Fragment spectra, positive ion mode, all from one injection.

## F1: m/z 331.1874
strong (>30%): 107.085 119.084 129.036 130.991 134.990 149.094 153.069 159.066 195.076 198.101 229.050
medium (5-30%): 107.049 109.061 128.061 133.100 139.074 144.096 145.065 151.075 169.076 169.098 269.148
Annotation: Ion formula C18H28NaO4+; adduct and structure open. This ion alone may not settle the call. Estimated probability 0.94. RT = 8.7 min.
Assigned peaks: 107.049 = C7H7O+; 107.085 = C8H11+; 109.061 = C5H10NaO+; 139.074 = C8H11O2+; 145.065 = C10H9O+; 149.094 = C8H14NaO+; 151.075 = C9H11O2+; 153.069 = C12H9+; 159.066 = C7H11O4+; 269.148 = C16H22NaO2+ (loss of C2H6O2)

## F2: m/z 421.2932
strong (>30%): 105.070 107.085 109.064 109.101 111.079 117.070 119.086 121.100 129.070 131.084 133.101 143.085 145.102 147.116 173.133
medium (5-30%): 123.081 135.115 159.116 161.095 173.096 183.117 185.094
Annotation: Best ion formula, uncertain: C25H41O5+. Estimated probability 0.67. RT = 8.8 min.
Assigned peaks: 105.070 = C8H9+; 107.085 = C8H11+; 109.064 = C7H9O+; 109.101 = C8H13+; 111.079 = C7H11O+; 117.070 = C9H9+; 119.086 = C9H11+; 123.081 = C8H11O+; 129.070 = C10H9+; 131.084 = C10H11+; 143.085 = C11H11+; 145.102 = C11H13+; 147.116 = C11H15+; 159.116 = C12H15+; 161.095 = C11H13O+; 173.096 = C12H13O+; 173.133 = C13H17+; 183.117 = C14H15+; 185.094 = C13H13O+

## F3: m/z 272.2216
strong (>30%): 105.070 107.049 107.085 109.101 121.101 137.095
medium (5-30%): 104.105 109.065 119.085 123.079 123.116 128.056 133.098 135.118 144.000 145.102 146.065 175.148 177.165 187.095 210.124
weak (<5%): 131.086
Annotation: Ion C15H30NO3+, likely [M+NH4]+ of C15H26O3; structure open. Estimated probability 0.95. RT = 9.1 min.
Assigned peaks: 105.070 = C8H9+; 107.049 = C7H7O+; 107.085 = C8H11+; 109.065 = C7H9O+; 109.101 = C8H13+; 119.085 = C9H11+; 123.079 = C8H11O+; 123.116 = C9H15+; 131.086 = C10H11+; 137.095 = C9H13O+; 145.102 = C11H13+; 175.148 = C13H19+ (loss of C2H11NO3)

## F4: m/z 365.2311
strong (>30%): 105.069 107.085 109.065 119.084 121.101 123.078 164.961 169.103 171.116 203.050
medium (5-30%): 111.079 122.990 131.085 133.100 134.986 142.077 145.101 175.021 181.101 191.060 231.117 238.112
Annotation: Ion formula C21H33O5+; adduct and structure open. Estimated probability 0.97. RT = 9.3 min.
Assigned peaks: 105.069 = C8H9+; 107.085 = C8H11+; 109.065 = C7H9O+; 111.079 = C7H11O+; 119.084 = C9H11+; 131.085 = C10H11+; 145.101 = C11H13+; 171.116 = C13H15+; 181.101 = C14H13+
Ranked candidates for C21H32O5 [M+H]+: 20alpha-Dihydrocortisol, CC12CCC(=O)C=C1CCC1C2C(O)CC2(C)C1CCC2(O)C(O)CO, p=0.13; something else, p=0.87

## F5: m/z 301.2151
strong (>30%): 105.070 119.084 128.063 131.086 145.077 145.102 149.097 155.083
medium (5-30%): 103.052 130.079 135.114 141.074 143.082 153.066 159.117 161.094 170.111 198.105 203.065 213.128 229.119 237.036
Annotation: Ion formula C20H29O2+; adduct and structure open. Estimated probability 0.92. RT = 9.4 min.
Assigned peaks: 105.070 = C8H9+; 119.084 = C9H11+; 131.086 = C10H11+; 145.102 = C11H13+; 159.117 = C12H15+; 161.094 = C11H13O+; 213.128 = C15H17O+ (loss of C5H12O)

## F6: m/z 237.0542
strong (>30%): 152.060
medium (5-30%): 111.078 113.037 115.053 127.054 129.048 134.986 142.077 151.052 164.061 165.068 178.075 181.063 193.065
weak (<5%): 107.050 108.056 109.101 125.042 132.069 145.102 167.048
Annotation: Ion formula C15H9O3+; adduct and structure open. Estimated probability 0.99. RT = 9.6 min.
Assigned peaks: 113.037 = C9H5+; 151.052 = C12H7+ (loss of C3H2O3); 165.068 = C13H9+ (loss of C2O3); 181.063 = C13H9O+ (loss of C2O2); 193.065 = C14H9O+ (loss of CO2)

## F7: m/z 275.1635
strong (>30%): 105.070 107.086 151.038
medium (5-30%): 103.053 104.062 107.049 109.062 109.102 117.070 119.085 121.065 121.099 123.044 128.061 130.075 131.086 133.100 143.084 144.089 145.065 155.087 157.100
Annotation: Ion formula C17H23O3+; adduct and structure open. Estimated probability 1.00. RT = 10.1 min.
Assigned peaks: 103.053 = C8H7+; 105.070 = C8H9+; 107.049 = C7H7O+; 107.086 = C8H11+; 109.102 = C8H13+; 117.070 = C9H9+; 119.085 = C9H11+; 121.065 = C8H9O+; 123.044 = C7H7O2+; 131.086 = C10H11+; 143.084 = C11H11+; 145.065 = C10H9O+; 151.038 = C8H7O3+; 157.100 = C12H13+

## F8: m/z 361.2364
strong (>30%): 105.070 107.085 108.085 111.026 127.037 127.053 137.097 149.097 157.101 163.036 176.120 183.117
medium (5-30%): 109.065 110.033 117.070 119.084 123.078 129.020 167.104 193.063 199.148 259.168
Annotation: Ion formula C22H33O4+; adduct and structure open. Estimated probability 0.93. RT = 10.2 min.
Assigned peaks: 105.070 = C8H9+; 107.085 = C8H11+; 109.065 = C7H9O+; 117.070 = C9H9+; 119.084 = C9H11+; 127.053 = C10H7+; 157.101 = C12H13+; 183.117 = C14H15+; 193.063 = C14H9O+; 199.148 = C15H19+; 259.168 = C17H23O2+

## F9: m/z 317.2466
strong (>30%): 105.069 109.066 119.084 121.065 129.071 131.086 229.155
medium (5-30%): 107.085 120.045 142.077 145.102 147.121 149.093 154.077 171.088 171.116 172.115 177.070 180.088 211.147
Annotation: Ion C21H33O2+, likely [M+H]+ of C21H32O2; structure open. Estimated probability 0.92. RT = 10.4 min.
Assigned peaks: 105.069 = C8H9+; 107.085 = C8H11+; 109.066 = C7H9O+; 119.084 = C9H11+; 121.065 = C8H9O+; 129.071 = C10H9+; 131.086 = C10H11+; 145.102 = C11H13+; 171.116 = C13H15+
Ranked candidates for C21H32O2 [M+H]+: Norboletone, CCC1(O)CCC2C3CCC4=CC(=O)CCC4C3CCC21CC, p=0.46; CCOC1CCC2C3CCC4=C(CCC(=O)C4)C3CCC12CC, p=0.08; CCC1(O)CCC2C3CCC4CC(=O)C=CC4(C)C3CCC21C, p=0.06; Calusterone, CC1CC2=CC(=O)CCC2(C)C2CCC3(C)C(CCC3(C)O)C12, p=0.06; CC(O)C1CCC2C3CCC4CC(=O)C=CC4(C)C3CCC12C, p=0.04; something else, p=0.30

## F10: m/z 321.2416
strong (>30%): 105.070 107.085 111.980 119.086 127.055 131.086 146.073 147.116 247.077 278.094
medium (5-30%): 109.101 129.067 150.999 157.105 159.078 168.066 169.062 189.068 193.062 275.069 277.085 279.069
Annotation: Ion formula C20H33O3+; adduct and structure open. Estimated probability 0.98. RT = 10.8 min.
Assigned peaks: 105.070 = C8H9+; 107.085 = C8H11+; 109.101 = C8H13+; 119.086 = C9H11+; 127.055 = C10H7+; 131.086 = C10H11+; 147.116 = C11H15+

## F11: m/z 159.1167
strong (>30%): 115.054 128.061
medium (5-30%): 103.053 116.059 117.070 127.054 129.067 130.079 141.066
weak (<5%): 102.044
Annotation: Ion formula C12H15+; adduct and structure open. Estimated probability 1.00. RT = 10.9 min.
Assigned peaks: 103.053 = C8H7+ (loss of C4H8); 115.054 = C9H7+ (loss of C3H8); 117.070 = C9H9+ (loss of C3H6)

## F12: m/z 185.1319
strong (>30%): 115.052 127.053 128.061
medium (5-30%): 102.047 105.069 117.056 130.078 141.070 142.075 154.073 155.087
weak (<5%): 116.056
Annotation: Ion formula C14H17+; adduct and structure open. Estimated probability 0.91. RT = 10.9 min.
Assigned peaks: 105.069 = C8H9+ (loss of C6H8); 127.053 = C10H7+ (loss of C4H10); 141.070 = C11H9+ (loss of C3H8)

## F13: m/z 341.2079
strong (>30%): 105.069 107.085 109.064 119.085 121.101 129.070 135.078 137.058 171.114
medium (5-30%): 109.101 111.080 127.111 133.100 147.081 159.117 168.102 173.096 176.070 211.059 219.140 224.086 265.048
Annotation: Ion formula C20H30NaO3+; adduct and structure open. This ion alone may not settle the call. Estimated probability 0.97. RT = 11.2 min.
Assigned peaks: 105.069 = C8H9+; 107.085 = C8H11+; 109.064 = C7H9O+; 109.101 = C8H13+; 111.080 = C7H11O+; 119.085 = C9H11+; 127.111 = C8H15O+; 129.070 = C10H9+; 135.078 = C7H12NaO+; 137.058 = C8H9O2+; 147.081 = C10H11O+; 159.117 = C12H15+; 173.096 = C12H13O+

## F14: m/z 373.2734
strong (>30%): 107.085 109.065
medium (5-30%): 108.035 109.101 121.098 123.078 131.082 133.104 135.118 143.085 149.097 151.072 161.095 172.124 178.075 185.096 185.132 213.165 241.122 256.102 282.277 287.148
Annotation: Ion formula C24H37O3+; adduct and structure open. Class: Steroids and steroid derivatives. Estimated probability 0.94. RT = 11.2 min.
Assigned peaks: 107.085 = C8H11+; 109.065 = C7H9O+; 109.101 = C8H13+; 143.085 = C11H11+; 161.095 = C11H13O+; 185.096 = C13H13O+; 185.132 = C14H17+; 213.165 = C16H21+

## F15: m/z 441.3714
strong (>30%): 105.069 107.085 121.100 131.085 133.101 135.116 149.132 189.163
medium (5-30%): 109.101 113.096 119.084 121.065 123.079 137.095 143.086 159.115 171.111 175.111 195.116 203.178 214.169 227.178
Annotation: Ion formula C30H49O2+; adduct and structure open. Estimated probability 1.00. RT = 11.7 min.
Assigned peaks: 105.069 = C8H9+; 107.085 = C8H11+; 109.101 = C8H13+; 113.096 = C7H13O+; 119.084 = C9H11+; 121.065 = C8H9O+; 131.085 = C10H11+; 135.116 = C10H15+; 137.095 = C9H13O+; 143.086 = C11H11+; 149.132 = C11H17+; 159.115 = C12H15+; 175.111 = C12H15O+; 189.163 = C14H21+; 195.116 = C15H15+; 203.178 = C15H23+; 227.178 = C17H23+

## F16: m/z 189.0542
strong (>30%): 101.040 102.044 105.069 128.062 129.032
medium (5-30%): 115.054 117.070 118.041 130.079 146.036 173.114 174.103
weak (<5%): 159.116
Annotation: Ion C11H9O3+, likely [M+H]+ of C11H8O3; structure open. Estimated probability 0.94. RT = 12.1 min.
Assigned peaks: 105.069 = C8H9+ (loss of C3O3); 115.054 = C9H7+ (loss of C2H2O3); 117.070 = C9H9+ (loss of C2O3); 129.032 = C9H5O+ (loss of C2H4O2)
Ranked candidates for C11H8O3 [M+H]+: 3-(furan-3-yl)-6-methylcyclohexa-3,5-diene-1,2-dione, CC1=CC=C(c2ccoc2)C(=O)C1=O, p=0.17; something else, p=0.83

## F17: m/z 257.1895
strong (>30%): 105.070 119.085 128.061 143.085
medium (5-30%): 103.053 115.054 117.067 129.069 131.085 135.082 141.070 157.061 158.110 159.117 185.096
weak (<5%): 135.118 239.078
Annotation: Ion formula C18H25O+; adduct and structure open. Estimated probability 0.98. RT = 12.8 min.
Assigned peaks: 103.053 = C8H7+; 105.070 = C8H9+; 115.054 = C9H7+; 119.085 = C9H11+; 129.069 = C10H9+; 131.085 = C10H11+; 141.070 = C11H9+; 143.085 = C11H11+; 159.117 = C12H15+ (loss of C6H10O); 185.096 = C13H13O+ (loss of C5H12)

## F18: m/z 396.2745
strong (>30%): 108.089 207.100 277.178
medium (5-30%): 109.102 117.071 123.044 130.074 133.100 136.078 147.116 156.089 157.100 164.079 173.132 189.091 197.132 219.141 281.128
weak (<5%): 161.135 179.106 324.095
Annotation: Ion formula C22H38NO5+; adduct and structure open. Estimated probability 0.91. RT = 12.9 min.
Assigned peaks: 109.102 = C8H13+; 123.044 = C7H7O2+; 147.116 = C11H15+; 157.100 = C12H13+; 173.132 = C13H17+; 179.106 = C11H15O2+; 189.091 = C12H13O2+; 197.132 = C15H17+; 207.100 = C12H15O3+; 277.178 = C17H25O3+

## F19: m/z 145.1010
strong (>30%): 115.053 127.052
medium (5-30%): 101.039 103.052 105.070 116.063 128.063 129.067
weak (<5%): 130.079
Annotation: Ion formula C11H13+; adduct and structure open. Estimated probability 0.98. RT = 13.2 min.
Assigned peaks: 101.039 = C8H5+ (loss of C3H8); 105.070 = C8H9+ (loss of C3H4); 115.053 = C9H7+ (loss of C2H6)

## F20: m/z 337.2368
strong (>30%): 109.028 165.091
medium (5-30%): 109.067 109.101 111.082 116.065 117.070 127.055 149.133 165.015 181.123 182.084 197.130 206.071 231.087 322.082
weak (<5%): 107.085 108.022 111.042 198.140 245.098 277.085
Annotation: Ion formula C20H33O4+; adduct and structure open. Estimated probability 0.98. RT = 13.5 min.
Assigned peaks: 107.085 = C8H11+; 109.028 = C6H5O2+; 109.101 = C8H13+; 117.070 = C9H9+; 127.055 = C10H7+; 149.133 = C11H17+; 165.091 = C10H13O2+; 181.123 = C11H17O2+

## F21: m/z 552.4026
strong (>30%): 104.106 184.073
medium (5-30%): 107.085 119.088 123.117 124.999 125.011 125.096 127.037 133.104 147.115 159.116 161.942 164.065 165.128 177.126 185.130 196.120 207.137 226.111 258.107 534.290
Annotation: Level 3: LPC 20:0 | C28H58NO7P | [M+H]+. RT = 13.6 min.
Assigned peaks: 104.106 = C5H14NO+; 107.085 = C8H11+; 123.117 = C9H15+; 124.999 = C2H6O4P+; 125.096 = C8H13O+; 147.115 = C11H15+; 159.116 = C12H15+; 177.126 = C12H17O+; 184.073 = C5H15NO4P+; 185.130 = C14H17+; 207.137 = C13H19O2+; 258.107 = C8H21NO6P+

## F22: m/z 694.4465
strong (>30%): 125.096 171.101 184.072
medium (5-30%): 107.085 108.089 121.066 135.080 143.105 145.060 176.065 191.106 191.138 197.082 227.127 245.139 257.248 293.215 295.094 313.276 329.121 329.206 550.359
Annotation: Lipid: PC 30:6 (C38H64NO8P, [M+H]+). RT = 13.8 min.
Assigned peaks: 107.085 = C8H11+; 121.066 = C8H9O+; 125.096 = C8H13O+; 135.080 = C9H11O+; 143.105 = C8H15O2+; 171.101 = C9H15O3+; 184.072 = C5H15NO4P+; 191.106 = C12H15O2+; 197.082 = C10H13O4+; 227.127 = C12H19O4+; 257.248 = C16H33O2+; 329.206 = C14H34O6P+

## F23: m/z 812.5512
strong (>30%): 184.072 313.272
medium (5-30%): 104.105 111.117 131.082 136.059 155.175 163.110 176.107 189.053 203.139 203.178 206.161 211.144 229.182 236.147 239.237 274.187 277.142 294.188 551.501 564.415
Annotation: Level 4: C41H82NO12S+. RT = 13.9 min.
Assigned peaks: 104.105 = C5H14NO+; 111.117 = C8H15+; 136.059 = C4H10NO4+; 163.110 = C11H15O+; 176.107 = C11H14NO+; 189.053 = C11H9O3+; 203.178 = C15H23+; 239.237 = C16H31O+; 277.142 = C16H21O4+; 313.272 = C19H37O3+; 551.501 = C35H67O4+

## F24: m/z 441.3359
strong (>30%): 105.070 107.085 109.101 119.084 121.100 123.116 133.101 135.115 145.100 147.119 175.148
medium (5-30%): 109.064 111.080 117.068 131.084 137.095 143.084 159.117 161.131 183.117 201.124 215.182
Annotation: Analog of Orbifomitellic acid (CC(C)=CCCC(C)C1CCC2(C)C3=C(CCC12C)C1(C)CCC(O)C(C)(C(=O)O)C1CC3=O); mass difference -30.0106, -CH2O. That gives C29H44O3 ([M+H]+). The link is tentative. RT = 14.1 min.
Assigned peaks: 105.070 = C8H9+; 107.085 = C8H11+; 109.064 = C7H9O+; 109.101 = C8H13+; 111.080 = C7H11O+; 117.068 = C9H9+; 119.084 = C9H11+; 123.116 = C9H15+; 135.115 = C10H15+; 143.084 = C11H11+; 145.100 = C11H13+; 159.117 = C12H15+; 161.131 = C12H17+; 175.148 = C13H19+; 183.117 = C14H15+

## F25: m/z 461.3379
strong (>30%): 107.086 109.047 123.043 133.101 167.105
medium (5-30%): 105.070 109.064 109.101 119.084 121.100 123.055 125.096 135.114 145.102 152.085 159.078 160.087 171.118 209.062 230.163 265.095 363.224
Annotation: Ion formula C30H46NaO2+; adduct and structure open. This ion alone may not settle the call. Estimated probability 0.96. RT = 14.2 min.
Assigned peaks: 105.070 = C8H9+; 107.086 = C8H11+; 109.064 = C7H9O+; 109.101 = C8H13+; 123.043 = C7H7O2+; 125.096 = C8H13O+; 145.102 = C11H13+; 159.078 = C9H12NaO+; 167.105 = C10H15O2+

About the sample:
Organism: Oldenlandia diffusa
MS platform: 6545 Q-TOF LC/MS
Preparation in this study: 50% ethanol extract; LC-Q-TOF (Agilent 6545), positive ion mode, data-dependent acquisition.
Material: herbal medicine (traditional Chinese medicine) extract
Extract: 50% ethanol
Title: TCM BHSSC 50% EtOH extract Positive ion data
